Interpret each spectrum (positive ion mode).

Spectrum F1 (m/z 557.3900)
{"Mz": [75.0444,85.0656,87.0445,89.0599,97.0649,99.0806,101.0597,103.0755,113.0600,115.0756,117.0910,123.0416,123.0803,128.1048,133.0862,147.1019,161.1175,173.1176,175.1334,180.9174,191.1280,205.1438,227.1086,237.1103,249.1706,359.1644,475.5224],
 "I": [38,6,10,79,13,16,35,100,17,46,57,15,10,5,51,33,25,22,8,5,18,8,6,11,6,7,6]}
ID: Likely formula C27H56O11 ([M+H]+, ion C27H57O11+). Class: Organooxygen compounds. Retention 430 s.
Peaks: 75.0444 C3H7O2+ | 85.0656 C5H9O+ | 87.0445 C4H7O2+ | 89.0599 C4H9O2+ | 97.0649 C6H9O+ | 99.0806 C6H11O+ | 101.0597 C5H9O2+ | 103.0755 C5H11O2+ | 113.0600 C6H9O2+ | 115.0756 C6H11O2+ | 117.0910 C6H13O2+ | 123.0803 C8H11O+ | 133.0862 C6H13O3+ | 147.1019 C7H15O3+ | 161.1175 C8H17O3+ | 173.1176 C9H17O3+ | 175.1334 C9H19O3+ | 191.1280 C9H19O4+ | 205.1438 C10H21O4+ | 249.1706 C12H25O5+

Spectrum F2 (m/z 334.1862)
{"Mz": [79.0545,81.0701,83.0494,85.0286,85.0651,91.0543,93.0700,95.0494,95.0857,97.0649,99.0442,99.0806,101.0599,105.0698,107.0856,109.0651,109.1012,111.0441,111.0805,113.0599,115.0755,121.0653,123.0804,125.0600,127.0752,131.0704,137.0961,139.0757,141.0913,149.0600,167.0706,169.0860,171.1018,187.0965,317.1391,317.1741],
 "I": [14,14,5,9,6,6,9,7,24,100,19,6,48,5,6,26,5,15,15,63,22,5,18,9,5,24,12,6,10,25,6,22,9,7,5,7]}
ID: Likely formula C15H24O7 ([M+NH4]+, ion C15H28NO7+). Retention 430 s.
Ranked candidates for C15H24O7 [M+NH4]+: 11% CC1(C)OCC(C2OC(C)(C)OC2C2OC(C)(C)OC2=O)O1 | 89% not listed
Peaks: 79.0545 C6H7+ | 81.0701 C6H9+ | 83.0494 C5H7O+ | 85.0286 C4H5O2+ | 85.0651 C5H9O+ | 91.0543 C7H7+ | 93.0700 C7H9+ | 95.0494 C6H7O+ | 95.0857 C7H11+ | 97.0649 C6H9O+ | 99.0442 C5H7O2+ | 99.0806 C6H11O+ | 101.0599 C5H9O2+ | 105.0698 C8H9+ | 107.0856 C8H11+ | 109.0651 C7H9O+ | 109.1012 C8H13+ | 111.0441 C6H7O2+ | 111.0805 C7H11O+ | 113.0599 C6H9O2+ | 115.0755 C6H11O2+ | 121.0653 C8H9O+ | 123.0804 C8H11O+ | 125.0600 C7H9O2+ | 127.0752 C7H11O2+ | 131.0704 C6H11O3+ | 137.0961 C9H13O+ | 139.0757 C8H11O2+ | 141.0913 C8H13O2+ | 149.0600 C9H9O2+ | 167.0706 C9H11O3+ | 169.0860 C9H13O3+ | 171.1018 C9H15O3+ | 187.0965 C9H15O4+

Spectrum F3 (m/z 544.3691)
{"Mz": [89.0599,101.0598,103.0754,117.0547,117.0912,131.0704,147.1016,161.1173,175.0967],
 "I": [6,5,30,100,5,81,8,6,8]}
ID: Likely formula C25H50O11 ([M+NH4]+, ion C25H54NO11+). Retention 434 s.
Peaks: 89.0599 C4H9O2+ | 101.0598 C5H9O2+ | 103.0754 C5H11O2+ | 117.0547 C5H9O3+ | 117.0912 C6H13O2+ | 131.0704 C6H11O3+ | 147.1016 C7H15O3+ | 161.1173 C8H17O3+ | 175.0967 C8H15O4+

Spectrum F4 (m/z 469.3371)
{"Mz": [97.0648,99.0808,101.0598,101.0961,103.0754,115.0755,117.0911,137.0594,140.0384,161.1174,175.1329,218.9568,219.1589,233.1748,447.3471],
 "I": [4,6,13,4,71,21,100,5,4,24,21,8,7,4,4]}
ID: Likely formula C23H48O9 ([M+H]+, ion C23H49O9+). Retention 422 s.
Peaks: 97.0648 C6H9O+ | 99.0808 C6H11O+ | 101.0598 C5H9O2+ | 101.0961 C6H13O+ | 103.0754 C5H11O2+ | 115.0755 C6H11O2+ | 117.0911 C6H13O2+ | 137.0594 C8H9O2+ | 161.1174 C8H17O3+ | 175.1329 C9H19O3+ | 219.1589 C11H23O4+ | 233.1748 C12H25O4+

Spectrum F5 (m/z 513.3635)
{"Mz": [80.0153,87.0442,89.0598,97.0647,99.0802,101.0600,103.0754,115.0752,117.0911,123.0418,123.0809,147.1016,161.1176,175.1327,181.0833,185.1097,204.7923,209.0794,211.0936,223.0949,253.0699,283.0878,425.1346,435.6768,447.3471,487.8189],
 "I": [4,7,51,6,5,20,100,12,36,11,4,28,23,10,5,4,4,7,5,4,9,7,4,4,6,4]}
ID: Likely formula C25H52O10 ([M+H]+, ion C25H53O10+). Retention 432 s.
Peaks: 87.0442 C4H7O2+ | 89.0598 C4H9O2+ | 97.0647 C6H9O+ | 99.0802 C6H11O+ | 101.0600 C5H9O2+ | 103.0754 C5H11O2+ | 115.0752 C6H11O2+ | 117.0911 C6H13O2+ | 123.0809 C8H11O+ | 147.1016 C7H15O3+ | 161.1176 C8H17O3+ | 175.1327 C9H19O3+

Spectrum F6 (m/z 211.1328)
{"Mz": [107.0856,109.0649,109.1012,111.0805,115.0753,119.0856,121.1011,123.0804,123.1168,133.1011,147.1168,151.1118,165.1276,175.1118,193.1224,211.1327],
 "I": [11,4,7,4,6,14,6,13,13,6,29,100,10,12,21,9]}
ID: Likely formula C12H18O3 ([M+H]+, ion C12H19O3+). Retention 423 s.
Peaks: 107.0856 C8H11+ | 109.0649 C7H9O+ | 109.1012 C8H13+ | 111.0805 C7H11O+ | 115.0753 C6H11O2+ | 119.0856 C9H11+ | 121.1011 C9H13+ | 123.0804 C8H11O+ | 123.1168 C9H15+ | 133.1011 C10H13+ | 147.1168 C11H15+ | 151.1118 C10H15O+ | 165.1276 C11H17O+ | 175.1118 C12H15O+ | 193.1224 C12H17O2+ | 211.1327 C12H19O3+ (precursor)

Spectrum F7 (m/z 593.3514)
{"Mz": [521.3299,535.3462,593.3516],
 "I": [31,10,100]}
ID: Likely formula C27H54O12 ([M+Na]+, ion C27H54NaO12+). Class: Carboxylic acids and derivatives. Another ion of the same compound would help confirm this. Retention 441 s.
Peaks: 521.3299 C24H50NaO10+ | 535.3462 C25H52NaO10+ | 593.3516 C27H54NaO12+ (precursor)

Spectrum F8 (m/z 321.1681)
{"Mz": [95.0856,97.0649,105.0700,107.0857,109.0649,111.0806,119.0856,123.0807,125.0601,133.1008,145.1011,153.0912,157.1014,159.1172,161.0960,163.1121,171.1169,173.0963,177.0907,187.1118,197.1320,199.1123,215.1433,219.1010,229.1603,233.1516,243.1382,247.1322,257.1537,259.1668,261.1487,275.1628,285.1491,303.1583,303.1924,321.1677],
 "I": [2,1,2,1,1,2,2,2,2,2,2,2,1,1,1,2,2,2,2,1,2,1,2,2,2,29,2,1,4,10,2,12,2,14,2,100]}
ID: Likely formula C16H26O5 ([M+Na]+, ion C16H26NaO5+). Retention 433 s.
Ranked candidates for C16H26O5 [M+Na]+: 13% CC1CCC2(C)C(C)C(O)OC3OC4(C)CCC1C32OO4 | 7% CC1CCC2C(C)C(O)OC3OC4(C)CCC1C32COO4 | 3% CC1CCC2C(C)C(O)OC3OC4(C)CCCC1C32OO4 | 77% not listed
Peaks: 95.0856 C7H11+ | 97.0649 C6H9O+ | 105.0700 C8H9+ | 107.0857 C8H11+ | 109.0649 C7H9O+ | 111.0806 C7H11O+ | 119.0856 C9H11+ | 123.0807 C8H11O+ | 125.0601 C7H9O2+ | 133.1008 C10H13+ | 145.1011 C11H13+ | 153.0912 C9H13O2+ | 157.1014 C12H13+ | 159.1172 C12H15+ | 161.0960 C11H13O+ | 163.1121 C11H15O+ | 171.1169 C13H15+ | 173.0963 C12H13O+ | 177.0907 C11H13O2+ | 187.1118 C13H15O+ | 197.1320 C15H17+ | 199.1123 C14H15O+ | 215.1433 C15H19O+ | 219.1010 C13H15O3+ | 233.1516 C13H22NaO2+ | 243.1382 C16H19O2+ | 247.1322 C15H19O3+ | 259.1668 C15H24NaO2+ | 261.1487 C16H21O3+ | 275.1628 C15H24NaO3+ | 321.1677 C16H26NaO5+ (precursor)

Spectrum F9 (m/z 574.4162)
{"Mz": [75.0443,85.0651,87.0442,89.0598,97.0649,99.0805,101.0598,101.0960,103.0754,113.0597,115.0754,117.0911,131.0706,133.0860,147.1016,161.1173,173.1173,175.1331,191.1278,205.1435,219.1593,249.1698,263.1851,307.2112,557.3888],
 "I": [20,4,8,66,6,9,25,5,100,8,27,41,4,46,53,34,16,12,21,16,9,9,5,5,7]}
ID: Likely formula C27H56O11 ([M+NH4]+, ion C27H60NO11+). Class: Organooxygen compounds. Retention 434 s.
Peaks: 75.0443 C3H7O2+ | 85.0651 C5H9O+ | 87.0442 C4H7O2+ | 89.0598 C4H9O2+ | 97.0649 C6H9O+ | 99.0805 C6H11O+ | 101.0598 C5H9O2+ | 101.0960 C6H13O+ | 103.0754 C5H11O2+ | 113.0597 C6H9O2+ | 115.0754 C6H11O2+ | 117.0911 C6H13O2+ | 131.0706 C6H11O3+ | 133.0860 C6H13O3+ | 147.1016 C7H15O3+ | 161.1173 C8H17O3+ | 173.1173 C9H17O3+ | 175.1331 C9H19O3+ | 191.1278 C9H19O4+ | 205.1435 C10H21O4+ | 219.1593 C11H23O4+ | 249.1698 C12H25O5+ | 263.1851 C13H27O5+ | 307.2112 C15H31O6+ | 557.3888 C27H57O11+

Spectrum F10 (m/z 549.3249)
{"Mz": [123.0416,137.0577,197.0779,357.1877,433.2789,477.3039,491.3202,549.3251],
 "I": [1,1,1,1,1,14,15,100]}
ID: Likely formula C25H50O11 ([M+Na]+, ion C25H50NaO11+). Another ion of the same compound would help confirm this. Retention 442 s.
Peaks: 123.0416 C5H8NaO2+ | 137.0577 C6H10NaO2+ | 197.0779 C8H14NaO4+ | 357.1877 C16H30NaO7+ | 433.2789 C22H41O8+ | 477.3039 C22H46NaO9+ | 491.3202 C23H48NaO9+ | 549.3251 C25H50NaO11+ (precursor)

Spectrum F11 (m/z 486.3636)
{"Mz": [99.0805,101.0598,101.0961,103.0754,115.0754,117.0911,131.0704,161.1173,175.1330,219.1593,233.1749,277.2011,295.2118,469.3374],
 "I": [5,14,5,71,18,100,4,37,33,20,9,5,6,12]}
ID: Likely formula C23H48O9 ([M+NH4]+, ion C23H52NO9+). Retention 424 s.
Peaks: 99.0805 C6H11O+ | 101.0598 C5H9O2+ | 101.0961 C6H13O+ | 103.0754 C5H11O2+ | 115.0754 C6H11O2+ | 117.0911 C6H13O2+ | 131.0704 C6H11O3+ | 161.1173 C8H17O3+ | 175.1330 C9H19O3+ | 219.1593 C11H23O4+ | 233.1749 C12H25O4+ | 295.2118 C14H31O6+ | 469.3374 C23H49O9+

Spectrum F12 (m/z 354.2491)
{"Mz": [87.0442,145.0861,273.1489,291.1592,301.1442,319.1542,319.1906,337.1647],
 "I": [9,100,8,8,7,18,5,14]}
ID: Likely formula C16H32O7 ([M+NH4]+, ion C16H36NO7+). Retention 416 s.
Peaks: 87.0442 C4H7O2+ | 145.0861 C7H13O3+

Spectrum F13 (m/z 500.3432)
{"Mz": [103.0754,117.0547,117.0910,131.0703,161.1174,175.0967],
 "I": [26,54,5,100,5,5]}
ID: Likely formula C23H46O10 ([M+NH4]+, ion C23H50NO10+). Retention 433 s.
Peaks: 103.0754 C5H11O2+ | 117.0547 C5H9O3+ | 117.0910 C6H13O2+ | 131.0703 C6H11O3+ | 161.1174 C8H17O3+ | 175.0967 C8H15O4+

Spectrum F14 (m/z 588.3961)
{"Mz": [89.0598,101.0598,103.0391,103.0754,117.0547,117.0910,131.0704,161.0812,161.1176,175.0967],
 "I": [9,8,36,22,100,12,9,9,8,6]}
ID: Likely formula C27H54O12 ([M+NH4]+, ion C27H58NO12+). Class: Carboxylic acids and derivatives. Retention 445 s.
Ranked candidates for C27H54O12 [M+NH4]+: 4% CCOCCOCCOCCOCCOCCOCCOCCOCCOCCOCCC(=O)OC(C)(C)C | 4% CCCCCCOCCOCCOCCOCCOCCOCCOCCOCCOCCOCC(=O)OC | 3% CCC(C)COCCOCCOCCOCCOCCOCCOCCOCCOCCOCCC(=O)OC | 3% CCCCOCCOCCOCCOCCOCCOCCOCCOCCOCCOCCC(=O)OCC | 86% not listed
Peaks: 89.0598 C4H9O2+ | 101.0598 C5H9O2+ | 103.0391 C4H7O3+ | 103.0754 C5H11O2+ | 117.0547 C5H9O3+ | 117.0910 C6H13O2+ | 131.0704 C6H11O3+ | 161.0812 C7H13O4+ | 161.1176 C8H17O3+ | 175.0967 C8H15O4+

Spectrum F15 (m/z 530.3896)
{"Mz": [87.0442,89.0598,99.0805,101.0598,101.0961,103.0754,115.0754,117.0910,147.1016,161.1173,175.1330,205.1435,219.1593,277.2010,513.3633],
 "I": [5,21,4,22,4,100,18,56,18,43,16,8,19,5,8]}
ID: Likely formula C25H52O10 ([M+NH4]+, ion C25H56NO10+). Class: Organooxygen compounds. Retention 426 s.
Peaks: 87.0442 C4H7O2+ | 89.0598 C4H9O2+ | 99.0805 C6H11O+ | 101.0598 C5H9O2+ | 101.0961 C6H13O+ | 103.0754 C5H11O2+ | 115.0754 C6H11O2+ | 117.0910 C6H13O2+ | 147.1016 C7H15O3+ | 161.1173 C8H17O3+ | 175.1330 C9H19O3+ | 205.1435 C10H21O4+ | 219.1593 C11H23O4+ | 277.2010 C14H29O5+ | 513.3633 C25H53O10+

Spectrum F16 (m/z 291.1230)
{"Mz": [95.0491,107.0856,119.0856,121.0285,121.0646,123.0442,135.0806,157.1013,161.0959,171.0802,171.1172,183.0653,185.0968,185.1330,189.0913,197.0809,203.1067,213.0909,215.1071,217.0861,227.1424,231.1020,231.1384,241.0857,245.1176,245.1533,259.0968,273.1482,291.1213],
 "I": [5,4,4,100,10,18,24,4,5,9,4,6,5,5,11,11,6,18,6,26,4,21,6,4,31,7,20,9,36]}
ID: Likely formula C16H18O5 ([M+H]+, ion C16H19O5+). Retention 414 s.
Peaks: 95.0491 C6H7O+ | 107.0856 C8H11+ | 119.0856 C9H11+ | 121.0285 C7H5O2+ | 121.0646 C8H9O+ | 123.0442 C7H7O2+ | 135.0806 C9H11O+ | 157.1013 C12H13+ | 161.0959 C11H13O+ | 171.0802 C12H11O+ | 171.1172 C13H15+ | 183.0653 C9H11O4+ | 185.0968 C13H13O+ | 185.1330 C14H17+ | 189.0913 C12H13O2+ | 197.0809 C10H13O4+ | 203.1067 C13H15O2+ | 213.0909 C14H13O2+ | 215.1071 C14H15O2+ | 217.0861 C13H13O3+ | 231.1020 C14H15O3+ | 241.0857 C15H13O3+ | 245.1176 C15H17O3+ | 259.0968 C15H15O4+ | 291.1213 C16H19O5+ (precursor)

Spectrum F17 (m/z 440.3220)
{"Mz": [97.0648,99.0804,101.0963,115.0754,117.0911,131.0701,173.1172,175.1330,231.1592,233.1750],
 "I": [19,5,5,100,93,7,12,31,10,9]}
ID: Likely formula C21H42O8 ([M+NH4]+, ion C21H46NO8+). Class: Organooxygen compounds. Retention 436 s.
Ranked candidates for C21H42O8 [M+NH4]+: 13% CC(O)COC(C)COC(C)COC(C)COC(C)COC(C)COCC1CO1 (in silico) | 87% not listed
Peaks: 97.0648 C6H9O+ | 99.0804 C6H11O+ | 101.0963 C6H13O+ | 115.0754 C6H11O2+ | 117.0911 C6H13O2+ | 131.0701 C6H11O3+ | 173.1172 C9H17O3+ | 175.1330 C9H19O3+ | 231.1592 C12H23O4+ | 233.1750 C12H25O4+

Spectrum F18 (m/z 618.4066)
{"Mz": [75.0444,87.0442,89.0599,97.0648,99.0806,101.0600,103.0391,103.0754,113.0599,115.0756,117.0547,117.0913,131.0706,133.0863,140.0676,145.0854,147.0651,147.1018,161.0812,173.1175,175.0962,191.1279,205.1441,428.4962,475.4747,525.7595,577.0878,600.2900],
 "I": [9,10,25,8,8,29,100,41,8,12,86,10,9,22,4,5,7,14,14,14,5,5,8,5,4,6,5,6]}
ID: Likely formula C28H56O13 ([M+NH4]+, ion C28H60NO13+). Class: Carboxylic acids and derivatives. Retention 415 s.
Peaks: 75.0444 C3H7O2+ | 87.0442 C4H7O2+ | 89.0599 C4H9O2+ | 97.0648 C6H9O+ | 99.0806 C6H11O+ | 101.0600 C5H9O2+ | 103.0391 C4H7O3+ | 103.0754 C5H11O2+ | 113.0599 C6H9O2+ | 115.0756 C6H11O2+ | 117.0547 C5H9O3+ | 117.0913 C6H13O2+ | 131.0706 C6H11O3+ | 133.0863 C6H13O3+ | 145.0854 C7H13O3+ | 147.0651 C6H11O4+ | 147.1018 C7H15O3+ | 161.0812 C7H13O4+ | 173.1175 C9H17O3+ | 175.0962 C8H15O4+ | 191.1279 C9H19O4+ | 205.1441 C10H21O4+

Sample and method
Source given for the study: environmental samples
MS platform: Q Exactive
Setting: dark incubation experiment
Time: initial
Material: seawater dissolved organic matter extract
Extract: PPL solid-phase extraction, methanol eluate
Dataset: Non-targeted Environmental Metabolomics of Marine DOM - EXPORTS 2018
